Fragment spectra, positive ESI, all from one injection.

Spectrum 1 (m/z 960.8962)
main peaks (above 20% of base peak)	67.0550 [C5H7+], 69.0706 [C5H9+], 71.0862 [C5H11+], 81.0705 [C6H9+], 83.0861 [C6H11+], 85.1017 [C6H13+], 95.0860 [C7H11+], 97.1016 [C7H13+], 109.1015 [C8H13+], 111.1171 [C8H15+], 121.1014 [C9H13+], 123.1170, 135.1169 [C10H15+], 661.6141 [C43H81O4+]
other peaks (below 20%)	107.0857 [C8H11+], 137.1324 [C10H17+], 149.0181, 149.1324 [C11H17+], 265.2525 [C18H33O+], 577.5211 [C37H69O4+], 662.6170, 687.6295 [C45H83O4+]
Call: Lipid: TG 58:2 (C61H114O6, [M+NH4]+). Only the total of carbons and double bonds is known. RT = 776 s

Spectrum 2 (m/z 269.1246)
main peaks (above 20% of base peak)	109.0762 [C6H9N2+], 170.0923 [C7H12N3O2+ (loss of C4H5NO2)], 269.1242 [precursor]
other peaks (below 20%)	95.0860 [C7H11+], 96.0685, 100.0396 [C4H6NO2+], 124.0870 [C6H10N3+], 126.1027 [C6H12N3+], 132.9871, 133.9823, 134.0188, 135.0026, 153.0658 [C7H9N2O2+], 162.1027 [C9H12N3+], 180.1129 [C9H14N3O+ (loss of C2H3NO3)], 197.1396 [C9H17N4O+ (loss of C2O3)], 207.1240 [C10H15N4O+ (loss of CH2O3)], 223.1189 [C10H15N4O2+ (loss of CH2O2)], 224.1025, 225.1344 [C10H17N4O2+ (loss of CO2)], 241.1294 [C10H17N4O3+ (loss of CO)], 251.1140 [C11H15N4O3+ (loss of H2O)]
Call: Likely formula C11H16N4O4 ([M+H]+, ion C11H17N4O4+). RT = 1177 s.
Ranked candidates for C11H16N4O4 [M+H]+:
- Cn1cncc1CC(NC(=O)CCNC=O)C(=O)O (in silico): 23%
- something else: 77%

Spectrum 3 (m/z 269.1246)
main peaks (above 20% of base peak)	109.0763 [C6H9N2+], 170.0925 [C7H12N3O2+ (loss of C4H5NO2)], 269.1242 [precursor]
other peaks (below 20%)	80.9483, 81.0705 [C6H9+], 83.0862 [C6H11+], 95.0860 [C7H11+], 96.0686, 100.0398 [C4H6NO2+], 124.0871 [C6H10N3+], 126.1027 [C6H12N3+], 132.9874, 133.9823, 134.0189, 153.0659 [C7H9N2O2+], 180.1132 [C9H14N3O+ (loss of C2H3NO3)], 197.1398 [C9H17N4O+ (loss of C2O3)], 207.1244 [C10H15N4O+ (loss of CH2O3)], 223.1191 [C10H15N4O2+ (loss of CH2O2)], 224.1029 [C10H14N3O3+ (loss of CH3NO)], 225.1344 [C10H17N4O2+ (loss of CO2)], 241.1293 [C10H17N4O3+ (loss of CO)]
Call: Likely formula C11H16N4O4 ([M+H]+, ion C11H17N4O4+). Class: Carboxylic acids and derivatives. RT = 1153 s.
Ranked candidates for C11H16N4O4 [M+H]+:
- Cn1cncc1CC(NC(=O)CCNC=O)C(=O)O (in silico): 23%
- something else: 77%

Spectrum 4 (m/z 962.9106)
main peaks (above 20% of base peak)	71.0862 [C5H11+], 81.0705 [C6H9+], 83.0861 [C6H11+], 85.1018 [C6H13+], 95.0860 [C7H11+], 97.1016 [C7H13+], 109.1014 [C8H13+], 111.1171 [C8H15+], 121.1015 [C9H13+], 123.1171, 137.1324 [C10H17+], 149.0187, 689.6437
other peaks (below 20%)	67.0550 [C5H7+], 69.0706 [C5H9+], 125.1328 [C9H17+], 135.1170 [C10H15+], 239.2367 [C16H31O+], 339.2892, 577.5196 [C37H69O4+], 663.6305 [C43H83O4+], 690.6514
Call: [M+NH4]+ of TG 58:1, C61H116O6 (rule-based lipid annotation). RT = 805 s

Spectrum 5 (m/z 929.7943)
main peaks (above 20% of base peak)	69.0342 [C4H5O+], 155.0703 [C8H11O3+]
other peaks (below 20%)	70.0376, 80.9485, 81.0705, 87.0446 [C4H7O2+], 95.0860 [C7H11+], 96.9222, 97.1017, 98.1083, 109.1016, 149.0187, 156.0736, 173.0810 [C8H13O4+], 241.1078 [C12H17O5+], 259.1187
Call: Tentative composition C57H110KO6+. RT = 786 s

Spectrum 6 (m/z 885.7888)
main peaks (above 20% of base peak)	69.0342 [C4H5O+], 71.0863 [C5H11+], 81.0705 [C6H9+], 83.0861 [C6H11+], 85.1018 [C6H13+], 95.0860 [C7H11+], 97.1016 [C7H13+], 109.1015 [C8H13+], 123.1169, 149.0187, 155.0703 [C8H11O3+], 579.5354, 601.5167 [C37H70NaO4+], 607.5660, 885.7894 [precursor]
other peaks (below 20%)	111.1170 [C8H15+], 137.1324 [C10H17+], 239.2368 [C16H31O+], 580.5371, 602.5184, 608.5693, 629.5522
Call: Tentative composition C55H106NaO6+. RT = 755 s

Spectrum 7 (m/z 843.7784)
main peaks (above 20% of base peak)	69.0342 [C4H5O+], 71.0863 [C5H11+], 85.1017 [C6H13+], 155.0703 [C8H11O3+], 843.7773 [precursor]
other peaks (below 20%)	69.0707, 70.0376, 81.0705 [C6H9+], 83.0860 [C6H11+], 87.0446 [C4H7O2+], 95.0860 [C7H11+], 97.1017 [C7H13+], 99.1171 [C7H15+], 109.1016 [C8H13+], 113.1331, 123.1176, 149.0187, 173.0808 [C8H13O4+], 241.1067, 259.1183, 565.5591 [C37H73O3+], 587.5374 [C37H72NaO3+]
Call: Tentative composition C53H104NaO5+. RT = 769 s

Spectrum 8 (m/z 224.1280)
main peaks (above 20% of base peak)	121.0649 [C8H9O+], 165.0546 [C9H9O3+ (loss of C3H9N)], 224.1279 [precursor]
other peaks (below 20%)	58.0659 [C3H8N+], 60.0815 [C3H10N+], 79.0548 [C6H7+], 93.0703 [C7H9+], 119.0494, 122.0684, 149.0234, 166.0577, 179.1261, 218.9836
Call: Composition C12H18NO3+; not identified further. RT = 1260 s.
Ranked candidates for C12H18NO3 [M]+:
- tyrosine betaine, C[N+](C)(C)C(Cc1ccc(O)cc1)C(=O)O: 10%
- C[N+](C)(C)CC(OC(=O)O)c1ccccc1 (in silico): 5%
- something else: 85%

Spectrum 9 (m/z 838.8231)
main peaks (above 20% of base peak)	71.0863 [C5H11+], 85.1018 [C6H13+], 95.0860 [C7H11+]
other peaks (below 20%)	67.0550 [C5H7+], 69.0706 [C5H9+], 72.0896, 81.0705 [C6H9+], 83.0862 [C6H11+], 86.1051, 97.1017 [C7H13+], 98.1061, 99.1173 [C7H15+], 109.1015 [C8H13+], 111.1172 [C8H15+], 113.1329 [C8H17+], 123.1170, 127.1484 [C9H19+], 137.1325 [C10H17+], 149.0188, 239.2367 [C16H31O+], 551.5062, 565.5634
Call: Tentative composition C53H108NO5+. RT = 769 s

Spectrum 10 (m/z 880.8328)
main peaks (above 20% of base peak)	69.0706 [C5H9+], 71.0862 [C5H11+], 81.0705 [C6H9+], 83.0861 [C6H11+], 85.1017 [C6H13+], 95.0860 [C7H11+], 97.1016 [C7H13+], 109.1015 [C8H13+], 111.1171 [C8H15+], 123.1170, 579.5348 [C37H71O4+], 580.5379, 607.5660 [C39H75O4+]
other peaks (below 20%)	67.0549 [C5H7+], 99.1173 [C7H15+], 125.1327 [C9H17+], 137.1325 [C10H17+], 149.0185, 239.2365, 267.2680, 551.5029, 608.5689
Call: Lipid: TG 52:0 (C55H106O6, [M+NH4]+). Only the total of carbons and double bonds is known. RT = 754 s

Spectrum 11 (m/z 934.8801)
main peaks (above 20% of base peak)	67.0550 [C5H7+], 69.0706 [C5H9+], 71.0863 [C5H11+], 81.0705 [C6H9+], 83.0861 [C6H11+], 85.1018 [C6H13+], 95.0860 [C7H11+], 97.1016 [C7H13+], 109.1015 [C8H13+], 111.1171 [C8H15+], 121.1013 [C9H13+], 123.1171, 137.1325 [C10H17+], 661.6133 [C43H81O4+]
other peaks (below 20%)	125.1327 [C9H17+], 135.1171 [C10H15+], 149.0183, 239.2370 [C16H31O+], 551.5031, 633.5836 [C41H77O4+], 635.5952, 663.6285 [C43H83O4+]
Call: Lipid: TG 56:1 (C59H112O6, [M+NH4]+). Sum composition; the individual chains are not resolved. RT = 777 s

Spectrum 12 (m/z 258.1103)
main peaks (above 20% of base peak)	104.1073 [C5H14NO+], 155.0679, 171.0628
other peaks (below 20%)	86.0970, 105.1106, 112.0999, 120.9877, 125.0000 [C2H6O4P+], 129.0547, 172.0664, 184.0735 [C5H15NO4P+ (loss of C3H6O2)], 258.1092 [precursor]
Call: Composition C8H21NO6P+; not identified further. Class: Glycerophospholipids. RT = 1157 s

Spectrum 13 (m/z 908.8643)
main peaks (above 20% of base peak)	69.0706 [C5H9+], 71.0863 [C5H11+], 81.0705 [C6H9+], 83.0861 [C6H11+], 85.1017 [C6H13+], 95.0860 [C7H11+], 97.1016 [C7H13+], 109.1015 [C8H13+], 111.1171 [C8H15+], 123.1170, 137.1326 [C10H17+], 607.5668 [C39H75O4+], 635.5972 [C41H79O4+]
other peaks (below 20%)	67.0550 [C5H7+], 125.1329 [C9H17+], 149.0185, 239.2366, 523.4719 [C33H63O4+], 579.5346 [C37H71O4+], 608.5687, 636.6010, 663.6277
Call: [M+NH4]+ of TG 54:0, C57H110O6 (rule-based lipid annotation). Sum composition; the individual chains are not resolved. RT = 783 s

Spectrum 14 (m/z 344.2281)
main peaks (above 20% of base peak)	89.0602 [C4H9O2+ from *CCOCCO], 133.0860 [C6H13O3+ from *CCOCCOCCO], 240.2315
other peaks (below 20%)	57.0707 [C4H9+], 69.0342 [C4H5O+], 71.0863 [C5H11+], 80.9485, 82.9455, 85.1018 [C6H13+], 87.0444 [C4H7O2+], 90.9774, 112.0998, 130.0864, 145.0494 [C6H9O4+], 155.0702 [C8H11O3+], 164.9203, 177.1124 [C8H17O4+ from *CCOCCOCCOCCO], 232.9276, 234.9603, 241.2352, 250.9385, 292.9385
Call: [M+NH4]+ of C14H30O8: heptaethylene glycol, OCCOCCOCCOCCOCCOCCOCCO. RT = 1222 s.
Ranked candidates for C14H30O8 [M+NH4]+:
- heptaethylene glycol, OCCOCCOCCOCCOCCOCCOCCO: 100%
- something else: 0%

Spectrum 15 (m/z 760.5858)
main peaks (above 20% of base peak)	184.0734 [C5H15NO4P+], 226.9514
other peaks (below 20%)	69.0343 [C4H5O+], 86.0969 [C5H12N+], 89.0601, 90.9770, 91.0580, 96.9220, 105.0701 [C8H9+], 106.9510, 122.9253, 123.9410, 133.0860, 149.0186, 158.9643, 185.0769, 216.9229, 220.9342, 284.9931, 288.9209, 299.0613, 304.8959
Call: Fragments are those of a phosphatidylcholine. Mass fits PC 34:1, C42H82NO8P, as [M+H]+. RT = 1177 s

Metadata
Source: Mus musculus
Instrument: Q Exactive Plus
Sample: material: cells; strain: Neuro-2a; treatment: acetamiprid
Dataset: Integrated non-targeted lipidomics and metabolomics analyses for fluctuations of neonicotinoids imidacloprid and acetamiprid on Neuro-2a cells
